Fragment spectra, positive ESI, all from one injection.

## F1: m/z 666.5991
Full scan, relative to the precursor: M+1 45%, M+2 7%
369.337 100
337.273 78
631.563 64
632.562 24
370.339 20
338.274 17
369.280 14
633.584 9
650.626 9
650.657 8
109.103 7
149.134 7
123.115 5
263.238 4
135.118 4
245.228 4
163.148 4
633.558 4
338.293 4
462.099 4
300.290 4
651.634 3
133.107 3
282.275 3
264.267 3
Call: Composition C41H80NO5+; not identified further. Retention time: 6.3 min. Collision energy 20.
Fragment ions: 632.562 C40H74NO4+ | 631.563 C41H75O4+ | 369.337 C23H45O3+ | 337.273 C21H37O3+ | 263.238 C18H31O+

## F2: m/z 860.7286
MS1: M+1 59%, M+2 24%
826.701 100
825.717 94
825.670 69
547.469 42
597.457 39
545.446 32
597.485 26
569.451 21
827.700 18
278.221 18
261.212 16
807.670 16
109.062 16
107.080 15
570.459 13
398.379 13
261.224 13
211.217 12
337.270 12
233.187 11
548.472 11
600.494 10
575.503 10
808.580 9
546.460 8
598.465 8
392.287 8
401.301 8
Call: Not annotated. Retention time: 6.5 min. Collision energy 20.

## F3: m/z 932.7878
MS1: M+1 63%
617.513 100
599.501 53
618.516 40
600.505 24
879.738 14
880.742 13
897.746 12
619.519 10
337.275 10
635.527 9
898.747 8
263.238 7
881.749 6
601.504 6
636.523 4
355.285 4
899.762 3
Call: C57H106NO8+; most likely C57H102O8 as [M+NH4]+. No structure assigned. Class: Glycerolipids. Retention time: 6.3 min. Collision energy 20.
Fragment ions: 898.747 C56H100NO7+ | 880.742 C56H98NO6+ | 879.738 C57H99O6+ | 636.523 C38H70NO6+ | 635.527 C39H71O6+ | 617.513 C39H69O5+ | 599.501 C39H67O4+ | 337.275 C21H37O3+ | 263.238 C18H31O+

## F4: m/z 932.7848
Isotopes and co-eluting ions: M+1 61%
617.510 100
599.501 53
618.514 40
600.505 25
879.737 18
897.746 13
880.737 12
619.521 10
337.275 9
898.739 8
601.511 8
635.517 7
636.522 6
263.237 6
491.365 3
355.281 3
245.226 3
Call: C57H106NO8+; most likely C57H102O8 as [M+NH4]+. No structure assigned. Class: Glycerolipids. Retention time: 6.3 min. Collision energy 20.
Fragment ions: 880.737 C56H98NO6+ | 636.522 C38H70NO6+ | 617.510 C39H69O5+ | 599.501 C39H67O4+ | 337.275 C21H37O3+ | 263.237 C18H31O+

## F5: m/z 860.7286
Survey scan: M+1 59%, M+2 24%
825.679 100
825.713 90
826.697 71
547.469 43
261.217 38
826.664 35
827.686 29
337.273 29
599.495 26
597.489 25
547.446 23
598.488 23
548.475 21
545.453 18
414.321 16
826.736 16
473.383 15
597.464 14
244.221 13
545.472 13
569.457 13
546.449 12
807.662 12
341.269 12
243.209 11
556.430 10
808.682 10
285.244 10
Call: Unknown. Retention time: 6.5 min. Collision energy 20.

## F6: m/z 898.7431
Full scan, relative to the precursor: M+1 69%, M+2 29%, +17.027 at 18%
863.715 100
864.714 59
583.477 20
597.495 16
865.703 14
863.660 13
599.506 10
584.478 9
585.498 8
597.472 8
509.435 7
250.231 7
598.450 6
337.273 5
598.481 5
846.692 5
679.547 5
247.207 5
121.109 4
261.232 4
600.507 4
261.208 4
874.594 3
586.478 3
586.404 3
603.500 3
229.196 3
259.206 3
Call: Composition C56H100NO7+; not identified further. Class: Glycerolipids. Retention time: 6.4 min. Collision energy 20.
Fragment ions: 864.714 C56H96O6+• | 863.715 C56H95O6+ | 846.692 C55H92NO5+ | 679.547 C41H75O7+ | 599.506 C39H67O4+ | 598.481 C38H64NO4+ | 598.450 C37H60NO5+ | 597.472 C35H65O7+ | 509.435 C35H57O2+ | 337.273 C21H37O3+ | 247.207 C17H27O+

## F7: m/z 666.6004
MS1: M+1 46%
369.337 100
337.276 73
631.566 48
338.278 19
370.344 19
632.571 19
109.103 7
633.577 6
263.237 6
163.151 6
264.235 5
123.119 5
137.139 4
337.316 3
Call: Head-group and chain ions give diacylglycerol: DG 18:2_20:0, C41H76O5, [M+NH4]+. Retention time: 6.3 min. Collision energy 20.
Fragment ions: 631.566 C41H75O4+ | 369.337 C23H45O3+ | 337.276 C21H37O3+ | 263.237 C18H31O+

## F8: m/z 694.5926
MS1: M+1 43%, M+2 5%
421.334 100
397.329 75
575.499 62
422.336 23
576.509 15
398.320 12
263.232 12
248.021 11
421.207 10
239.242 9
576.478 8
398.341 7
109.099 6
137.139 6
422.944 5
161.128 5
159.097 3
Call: C42H80NO6+; most likely C42H76O6 as [M+NH4]+. No structure assigned. Class: Glycerolipids. Retention time: 6.4 min. Collision energy 20.
Fragment ions: 576.509 C37H68O4+• | 575.499 C37H67O4+ | 421.334 C26H45O4+ | 397.329 C24H45O4+

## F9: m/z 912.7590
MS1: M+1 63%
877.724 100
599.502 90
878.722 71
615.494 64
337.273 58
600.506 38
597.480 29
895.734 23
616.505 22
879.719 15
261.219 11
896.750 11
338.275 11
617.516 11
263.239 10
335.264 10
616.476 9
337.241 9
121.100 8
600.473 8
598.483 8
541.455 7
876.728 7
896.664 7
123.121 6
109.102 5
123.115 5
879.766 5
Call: Composition C57H102NO7+; not identified further. Class: Glycerolipids. Retention time: 6.5 min. Collision energy 20.
Fragment ions: 896.750 C57H100O7+• | 895.734 C57H99O7+ | 878.722 C56H96NO6+ | 877.724 C57H97O6+ | 617.516 C39H69O5+ | 616.505 C39H68O5+• | 615.494 C39H67O5+ | 599.502 C39H67O4+ | 337.273 C21H37O3+ | 263.239 C18H31O+ | 121.100 C9H13+ | 109.102 C8H13+

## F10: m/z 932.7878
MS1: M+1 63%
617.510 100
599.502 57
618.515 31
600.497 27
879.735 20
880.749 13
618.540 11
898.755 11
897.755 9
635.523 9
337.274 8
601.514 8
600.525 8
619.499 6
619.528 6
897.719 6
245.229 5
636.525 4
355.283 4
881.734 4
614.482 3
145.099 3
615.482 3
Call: Composition C57H106NO8+; not identified further. Class: Glycerolipids. Retention time: 6.3 min. Collision energy 20.
Fragment ions: 898.755 C56H100NO7+ | 897.755 C57H101O7+ | 880.749 C57H100O6+• | 635.523 C39H71O6+ | 619.528 C39H71O5+ | 617.510 C39H69O5+ | 600.497 C38H66NO4+ | 599.502 C39H67O4+ | 355.283 C21H39O4+ | 337.274 C21H37O3+

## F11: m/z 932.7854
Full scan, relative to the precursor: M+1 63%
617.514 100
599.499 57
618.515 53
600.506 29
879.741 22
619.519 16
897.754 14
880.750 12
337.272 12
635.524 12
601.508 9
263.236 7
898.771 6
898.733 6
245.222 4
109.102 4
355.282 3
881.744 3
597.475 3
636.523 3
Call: C57H106NO8+; most likely C57H102O8 as [M+NH4]+. No structure assigned. Class: Glycerolipids. Retention time: 6.3 min. Collision energy 20.
Fragment ions: 897.754 C57H101O7+ | 880.750 C57H100O6+• | 879.741 C57H99O6+ | 635.524 C39H71O6+ | 617.514 C39H69O5+ | 599.499 C39H67O4+ | 337.272 C21H37O3+ | 263.236 C18H31O+

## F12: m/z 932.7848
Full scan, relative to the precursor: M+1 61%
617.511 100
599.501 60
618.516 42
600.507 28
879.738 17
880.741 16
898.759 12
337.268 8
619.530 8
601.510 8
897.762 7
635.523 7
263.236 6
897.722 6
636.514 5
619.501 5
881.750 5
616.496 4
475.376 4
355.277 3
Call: C57H106NO8+; most likely C57H102O8 as [M+NH4]+. No structure assigned. Retention time: 6.3 min. Collision energy 20.
Fragment ions: 898.759 C57H102O7+• | 880.741 C56H98NO6+ | 879.738 C57H99O6+ | 635.523 C39H71O6+ | 619.530 C39H71O5+ | 617.511 C39H69O5+ | 616.496 C38H66NO5+ | 599.501 C39H67O4+ | 263.236 C18H31O+

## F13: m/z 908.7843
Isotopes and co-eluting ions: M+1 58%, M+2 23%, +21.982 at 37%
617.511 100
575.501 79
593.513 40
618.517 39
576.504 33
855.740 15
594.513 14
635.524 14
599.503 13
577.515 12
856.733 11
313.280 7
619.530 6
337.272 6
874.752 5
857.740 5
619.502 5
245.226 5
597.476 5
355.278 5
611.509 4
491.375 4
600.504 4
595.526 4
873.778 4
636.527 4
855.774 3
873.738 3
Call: Tentative: TG 52:2;O2 (C55H102O8, [M+NH4]+). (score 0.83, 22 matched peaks). Retention time: 6.5 min. Collision energy 20.
Fragment ions: 874.752 C54H100NO7+ | 855.740 C55H99O6+ | 635.524 C39H71O6+ | 618.517 C39H70O5+• | 595.526 C37H71O5+ | 593.513 C37H69O5+ | 575.501 C37H67O4+ | 337.272 C21H37O3+ | 245.226 C18H29+

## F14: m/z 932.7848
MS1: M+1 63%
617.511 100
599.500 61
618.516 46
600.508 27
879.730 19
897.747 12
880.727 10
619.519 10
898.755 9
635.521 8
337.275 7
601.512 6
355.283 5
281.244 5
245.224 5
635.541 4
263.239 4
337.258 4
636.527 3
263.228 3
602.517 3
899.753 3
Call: C57H106NO8+; most likely C57H102O8 as [M+NH4]+. No structure assigned. Class: Glycerolipids. Retention time: 6.3 min. Collision energy 20.
Fragment ions: 898.755 C56H100NO7+ | 635.541 C36H75O8+ | 635.521 C39H71O6+ | 617.511 C39H69O5+ | 600.508 C39H68O4+• | 599.500 C39H67O4+ | 355.283 C21H39O4+ | 337.275 C21H37O3+ | 337.258 C17H37O6+

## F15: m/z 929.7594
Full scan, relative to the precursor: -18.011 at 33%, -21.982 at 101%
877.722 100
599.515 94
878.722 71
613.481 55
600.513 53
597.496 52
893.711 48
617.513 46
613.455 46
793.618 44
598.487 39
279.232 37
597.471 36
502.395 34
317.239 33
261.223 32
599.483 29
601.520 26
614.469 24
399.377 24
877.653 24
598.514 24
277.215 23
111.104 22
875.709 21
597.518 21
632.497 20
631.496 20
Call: Unassigned. Retention time: 6.5 min. Collision energy 20.

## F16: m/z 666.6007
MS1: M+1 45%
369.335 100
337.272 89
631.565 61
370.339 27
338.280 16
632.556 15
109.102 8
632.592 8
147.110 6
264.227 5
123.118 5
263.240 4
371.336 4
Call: Head-group and chain ions give diacylglycerol: DG 18:2_20:0, C41H76O5, [M+NH4]+. Double-bond positions are not determined. Retention time: 6.3 min. Collision energy 20.
Fragment ions: 631.565 C41H75O4+ | 369.335 C23H45O3+ | 337.272 C21H37O3+ | 109.102 C8H13+

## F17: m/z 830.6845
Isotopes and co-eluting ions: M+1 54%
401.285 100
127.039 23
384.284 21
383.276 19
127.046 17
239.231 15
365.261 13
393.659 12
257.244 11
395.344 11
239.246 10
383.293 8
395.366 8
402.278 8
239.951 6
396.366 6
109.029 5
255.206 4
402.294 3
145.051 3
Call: C51H92NO7+; most likely C51H88O7 as [M+NH4]+. No structure assigned. Class: Steroids and steroid derivatives. Retention time: 6.3 min. Collision energy 20.
Fragment ions: 402.278 C28H36NO+ | 401.285 C29H37O+ | 395.366 C29H47+ | 383.293 C26H39O2+ | 383.276 C29H35+ | 127.039 C6H7O3+ | 109.029 C6H5O2+
Ranked candidates for C51H88O7 [M+NH4]+: CCCCCCCCCCCCCCCC(=O)OCC1OC(OC2CCC3(C)C(CC=C4C3CCC3(C)C4CCC3C(C)C=CC(CC)C(C)C)C2)C(O)C(O)C1O: 0.30 | something else: 0.70

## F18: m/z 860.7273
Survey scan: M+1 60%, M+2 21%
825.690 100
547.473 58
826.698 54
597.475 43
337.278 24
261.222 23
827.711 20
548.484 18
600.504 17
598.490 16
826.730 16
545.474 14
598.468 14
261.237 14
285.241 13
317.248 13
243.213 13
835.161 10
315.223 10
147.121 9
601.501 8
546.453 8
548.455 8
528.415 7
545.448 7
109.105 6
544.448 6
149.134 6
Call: Unassigned. Retention time: 6.4 min. Collision energy 20.

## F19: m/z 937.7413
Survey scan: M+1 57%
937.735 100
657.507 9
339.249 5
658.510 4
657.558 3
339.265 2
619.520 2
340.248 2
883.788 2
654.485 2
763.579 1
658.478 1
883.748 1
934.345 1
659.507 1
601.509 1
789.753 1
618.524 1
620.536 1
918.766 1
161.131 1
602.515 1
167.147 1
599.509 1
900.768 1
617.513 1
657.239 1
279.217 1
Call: Unknown. Retention time: 6.3 min. Collision energy 20.

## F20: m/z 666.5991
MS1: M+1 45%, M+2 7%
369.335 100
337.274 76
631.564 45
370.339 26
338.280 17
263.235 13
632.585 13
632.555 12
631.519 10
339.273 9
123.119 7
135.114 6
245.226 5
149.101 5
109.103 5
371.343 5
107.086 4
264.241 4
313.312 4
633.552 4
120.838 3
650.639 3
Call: Level 3: DG 18:2_20:0 | C41H76O5 | [M+NH4]+. Double-bond positions are not determined. Retention time: 6.3 min. Collision energy 20.
Fragment ions: 631.564 C41H75O4+ | 369.335 C23H45O3+ | 337.274 C21H37O3+ | 263.235 C18H31O+ | 245.226 C18H29+ | 107.086 C8H11+

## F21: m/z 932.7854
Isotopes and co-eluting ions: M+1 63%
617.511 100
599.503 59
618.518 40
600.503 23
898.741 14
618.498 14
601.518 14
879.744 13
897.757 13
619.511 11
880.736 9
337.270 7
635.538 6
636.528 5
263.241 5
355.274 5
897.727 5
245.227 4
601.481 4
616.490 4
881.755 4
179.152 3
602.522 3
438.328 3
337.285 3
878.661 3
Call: Composition C57H106NO8+; not identified further. Class: Glycerolipids. Retention time: 6.4 min. Collision energy 20.
Fragment ions: 897.757 C57H101O7+ | 880.736 C56H98NO6+ | 879.744 C57H99O6+ | 619.511 C35H71O8+ | 618.518 C39H70O5+• | 618.498 C34H68NO8+ | 617.511 C39H69O5+ | 601.518 C39H69O4+ | 601.481 C38H65O5+ | 600.503 C38H66NO4+ | 599.503 C39H67O4+ | 245.227 C18H29+

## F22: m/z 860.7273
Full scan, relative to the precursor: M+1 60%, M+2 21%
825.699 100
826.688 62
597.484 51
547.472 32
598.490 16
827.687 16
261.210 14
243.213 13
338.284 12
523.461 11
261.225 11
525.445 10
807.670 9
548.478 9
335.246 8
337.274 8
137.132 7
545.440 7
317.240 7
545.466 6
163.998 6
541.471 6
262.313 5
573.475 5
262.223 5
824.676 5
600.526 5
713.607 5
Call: Unassigned. Retention time: 6.5 min. Collision energy 20.

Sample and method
Listed for the study as a whole: Oryza sativa, blank sample, Lactuca sativa var. capitata, Allium cepa
MS platform: Waters Xevo G2 Q-Tof
Sample: tissue: seed; organism: Cucurbita maxima
Dataset: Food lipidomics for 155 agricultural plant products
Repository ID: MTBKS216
